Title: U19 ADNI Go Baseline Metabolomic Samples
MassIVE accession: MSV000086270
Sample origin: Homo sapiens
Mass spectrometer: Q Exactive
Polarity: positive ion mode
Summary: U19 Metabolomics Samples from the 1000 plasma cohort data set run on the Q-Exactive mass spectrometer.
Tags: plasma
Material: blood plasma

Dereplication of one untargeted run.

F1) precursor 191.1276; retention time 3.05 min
73.065:86[C4H9O+] 100.025:7 101.060:100[C5H9O2+ (loss of C4H10O2)] 102.064:6 105.963:8 110.009:8 128.019:95 129.020:5 133.065:5 145.991:3 146.030:9 151.035:6 166.989:3
Assignment: Ion C9H19O4+, likely [M+H]+ of C9H18O4; structure open.
Chance of each structure for C9H18O4 [M+H]+: 1-(1-methoxypropan-2-yloxy)propan-2-yl acetate, COCC(C)OCC(C)OC(C)=O, p=0.35 | none of these, p=0.65

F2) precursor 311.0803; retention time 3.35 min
92.050:19[C6H6N+] 108.045:33[C6H6NO+] 154.061:3[C6H8N3O2+] 155.069:5 156.011:66[C6H6NO2S+] 156.077:75[C6H10N3O2+] 157.015:4 157.080:5 173.058:3 218.023:12[C6H8N3O4S+ (loss of C6H7N)] 230.080:3 245.103:19[C12H13N4O2+ (loss of H2O2S)] 246.107:3 311.080:100[C12H15N4O4S+ (precursor)]
Assignment: C12H14N4O4S, seen as [M+H]+. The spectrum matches Sulfadimethoxine, COc1cc(NS(=O)(=O)c2ccc(N)cc2)nc(OC)n1 (MSI level 2). The spectrum does not separate it from Sulfadoxine (COc1ncnc(NS(=O)(=O)c2ccc(N)cc2)c1OC).

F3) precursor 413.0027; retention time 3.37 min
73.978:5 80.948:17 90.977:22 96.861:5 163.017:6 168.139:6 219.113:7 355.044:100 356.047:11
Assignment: No annotation.

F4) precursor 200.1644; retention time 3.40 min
67.055:32[C5H7+] 69.071:19[C5H9+] 71.050:27[C4H7O+] 81.070:100[C6H9+] 85.065:56[C5H9O+] 95.086:83[C7H11+] 128.951:58 131.974:41 135.945:21 146.961:24 147.117:56[C11H15+ (loss of 2 H2O + NH3)] 158.961:22 165.127:36[C11H17O+ (loss of H2O + NH3)] 183.138:22[C11H19O2+ (loss of NH3)]
Assignment: Composition C11H22NO2+; not identified further.

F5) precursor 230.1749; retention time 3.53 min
69.071:6[C5H9+] 81.070:8[C6H9+] 83.086:8[C6H11+] 93.070:7[C7H9+] 107.086:6[C8H11+] 121.101:6[C9H13+] 149.132:21[C11H17+ (loss of CH7NO3)] 166.159:25[C11H20N+ (loss of CH2O2 + H2O)] 167.143:8[C11H19O+ (loss of CH5NO2)] 184.169:7[C11H22NO+ (loss of CH2O2)] 194.154:9[C12H20NO+ (loss of 2 H2O)] 195.138:9[C12H19O2+ (loss of H2O + NH3)] 212.164:100[C12H22NO2+ (loss of H2O)] 213.168:12
Assignment: Ion C12H24NO3+, likely [M+H]+ of C12H23NO3; structure open. Likely class: Fatty Acyls.
Chance of each structure for C12H23NO3 [M+H]+: 12-amino-12-oxododecanoic acid, NC(=O)CCCCCCCCCCC(=O)O (in silico), p=0.21 | none of these, p=0.79

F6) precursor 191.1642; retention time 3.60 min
57.071:21[C4H9+] 59.050:100[C3H7O+] 60.053:3 110.009:6 128.019:29
Assignment: Ion C10H23O3+, likely [M+H]+ of C10H22O3; structure open. Likely class: Organooxygen compounds.
Chance of each structure for C10H22O3 [M+H]+: 1-(1-butoxypropan-2-yloxy)propan-2-ol, CCCCOCC(C)OCC(C)O, p=0.27 | 2-(2-butoxypropoxy)propan-1-ol, CCCCOC(C)COC(C)CO, p=0.05 | 3-(3-butoxypropoxy)propan-1-ol, CCCCOCCCOCCCO (in silico), p=0.03 | 1-(2-butoxypropoxy)propan-2-ol, CCCCOC(C)COCC(C)O, p=0.03 | none of these, p=0.62

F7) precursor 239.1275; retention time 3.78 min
57.071:5[C4H9+] 59.050:8[C3H7O+] 80.948:11 83.086:5[C6H11+] 90.977:13 95.086:5[C7H11+] 100.112:18 105.034:100[C7H5O+] 106.037:10 123.080:5[C8H11O+] 126.128:5 163.075:85[C10H11O2+ (loss of C3H8O2)] 164.078:6 167.154:6
Assignment: Ion C13H19O4+, likely [M+H]+ of C13H18O4; structure open.
Chance of each structure for C13H18O4 [M+H]+: 1-(1-hydroxypropan-2-yloxy)propan-2-yl benzoate, CC(CO)OCC(C)OC(=O)c1ccccc1, p=0.05 | 3-(3-hydroxypropoxy)propyl benzoate, O=C(OCCCOCCCO)c1ccccc1, p=0.04 | 1-(2-hydroxypropoxy)propan-2-yl benzoate, CC(O)COCC(C)OC(=O)c1ccccc1, p=0.03 | none of these, p=0.88

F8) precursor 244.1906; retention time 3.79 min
81.070:11[C6H9+] 83.086:10[C6H11+] 95.086:8[C7H11+] 97.102:6[C7H13+] 107.086:7[C8H11+] 121.101:7[C9H13+] 163.148:17[C12H19+ (loss of CH7NO3)] 173.132:5[C13H17+ (loss of H9NO3)] 180.175:34[C12H22N+ (loss of CH2O2 + H2O)] 181.159:6[C12H21O+ (loss of CH5NO2)] 198.185:6[C12H24NO+ (loss of CH2O2)] 208.169:12[C13H22NO+ (loss of 2 H2O)] 226.180:100[C13H24NO2+ (loss of H2O)] 227.183:16
Assignment: Ion C13H26NO3+, likely [M+H]+ of C13H25NO3; structure open. Likely class: Fatty Acyls.
Chance of each structure for C13H25NO3 [M+H]+: 13-amino-13-oxotridecanoic acid, NC(=O)CCCCCCCCCCCC(=O)O (in silico), p=0.21 | none of these, p=0.79

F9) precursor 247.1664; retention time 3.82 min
124.087:100[C6H10N3+] 125.090:5 148.087:4
Assignment: Composition C12H19N6+; not identified further.

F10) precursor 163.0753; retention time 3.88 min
57.071:11 58.085:4 79.015:5 89.060:12 91.886:5 100.025:9 101.866:5 105.034:100[C7H5O+ (loss of C3H6O)] 107.049:7[C7H7O+ (loss of C3H4O)] 118.086:7 131.892:7 140.030:6 156.813:6 163.075:28[C10H11O2+ (precursor)]
Assignment: Ion C10H11O2+, likely [M+H]+ of C10H10O2; structure open.
Chance of each structure for C10H10O2 [M+H]+: Benzoylacetone, CC(=O)CC(=O)c1ccccc1, p=0.26 | 5-methylidene-4-oxatricyclo[5.2.1.02,6]dec-8-en-3-one, C=C1OC(=O)C2C3C=CC(C3)C12, p=0.11 | Allyl benzoate, C=CCOC(=O)c1ccccc1, p=0.09 | none of these, p=0.54

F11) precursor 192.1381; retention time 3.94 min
72.045:3 100.076:6[C5H10NO+ (loss of C7H8)] 110.009:4 119.049:100[C8H7O+ (loss of C4H11N)] 120.053:9 128.019:25 129.020:3 130.017:5 135.044:5 146.030:3 192.138:77[C12H18NO+ (precursor)]
Assignment: Composition C12H18NO+; not identified further. Likely class: Benzene and substituted derivatives.

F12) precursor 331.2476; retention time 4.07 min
71.086:17[C5H11+] 80.948:36 81.070:20[C6H9+] 85.102:25[C6H13+] 93.070:22[C7H9+] 95.086:25[C7H11+] 121.101:29[C9H13+] 128.953:35 139.112:32[C9H15O+] 149.060:71[C9H9O2+] 165.127:17[C11H17O+] 203.128:18[C10H19O4+] 277.216:55[C18H29O2+ (loss of 3 H2O)] 295.226:100[C18H31O3+ (loss of 2 H2O)]
Assignment: Ion C18H35O5+, likely [M+H]+ of C18H34O5; structure open.

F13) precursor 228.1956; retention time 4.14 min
55.055:20[C4H7+] 67.055:32[C5H7+] 69.070:22[C5H9+] 81.070:43[C6H9+] 83.086:41[C6H11+] 93.070:12[C7H9+] 95.086:100[C7H11+] 97.102:31[C7H13+] 109.101:66[C8H13+] 119.086:18[C9H11+] 133.101:21[C10H13+ (loss of C3H13NO2)] 175.148:66[C13H19+ (loss of 2 H2O + NH3)] 193.158:28[C13H21O+ (loss of H2O + NH3)] 228.195:12[C13H26NO2+ (precursor)]
Assignment: Composition C13H26NO2+; not identified further. Likely class: Fatty Acyls.

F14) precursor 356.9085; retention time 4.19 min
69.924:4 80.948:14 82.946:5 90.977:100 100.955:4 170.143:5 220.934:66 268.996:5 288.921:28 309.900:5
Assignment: No annotation.

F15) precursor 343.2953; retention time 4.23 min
80.948:30 82.945:9 90.977:19 95.086:5[C7H11+] 105.034:10[C7H5O+] 109.065:11[C7H9O+] 163.075:21[C10H11O2+] 236.186:5 240.232:100[C15H30NO+] 241.236:19 253.775:4 275.066:7 291.196:12 300.356:5
Assignment: Composition C19H39N2O3+; not identified further. Likely class: Carboxylic acids and derivatives.

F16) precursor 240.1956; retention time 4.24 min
67.055:25[C5H7+] 69.070:35[C5H9+] 81.070:57[C6H9+] 83.086:29[C6H11+] 95.086:100[C7H11+] 97.102:28[C7H13+] 109.101:33[C8H13+] 121.101:41[C9H13+] 123.081:19[C8H11O+] 159.969:29 187.148:21[C14H19+ (loss of 2 H2O + NH3)] 198.222:37 223.169:29[C14H23O2+ (loss of NH3)] 240.196:23[C14H26NO2+ (precursor)]
Assignment: Composition C14H26NO2+; not identified further.

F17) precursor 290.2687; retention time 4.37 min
56.050:4[C3H6N+] 57.071:3[C4H9+] 58.066:4[C3H8N+] 71.086:2[C5H11+] 74.061:6[C3H8NO+] 86.061:2[C4H8NO+] 88.076:6[C4H10NO+] 118.086:3[C5H12NO2+] 122.081:8[C4H12NO3+] 242.248:34[C15H32NO+ (loss of CH4O2)] 243.251:6 272.258:2[C16H34NO2+ (loss of H2O)] 290.269:100[C16H36NO3+ (precursor)]
Assignment: Ion C16H36NO3+, likely [M+H]+ of C16H35NO3; structure open. Likely class: Organonitrogen compounds.
Chance of each structure for C16H35NO3 [M+H]+: N,N-bis(2-hydroxyethyl)dodecan-1-amine oxide, CCCCCCCCCCCC[N+]([O-])(CCO)CCO, p=0.49 | none of these, p=0.51

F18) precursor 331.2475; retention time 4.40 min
81.070:37[C6H9+] 85.102:43[C6H13+] 95.086:60[C7H11+] 107.086:27[C8H11+] 113.096:45[C7H13O+] 121.101:57[C9H13+] 128.954:36 139.112:52[C9H15O+] 147.117:27[C11H15+] 149.060:66[C9H9O2+] 203.128:27[C10H19O4+] 277.216:56[C18H29O2+ (loss of 3 H2O)] 295.226:100[C18H31O3+ (loss of 2 H2O)] 296.230:28
Assignment: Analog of FA 18:1;O2; mass difference +15.9949, +O. (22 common, 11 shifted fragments) That gives C18H34O5 ([M+H]+). The link is tentative.

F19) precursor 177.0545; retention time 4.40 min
88.022:10 128.951:6 149.023:100[C8H5O3+ (loss of C2H4)] 150.027:10
Assignment: Composition C10H9O3+; not identified further. Possibly formed in the source.

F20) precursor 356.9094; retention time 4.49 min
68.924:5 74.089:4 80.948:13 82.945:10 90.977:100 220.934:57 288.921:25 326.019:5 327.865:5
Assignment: Not annotated.
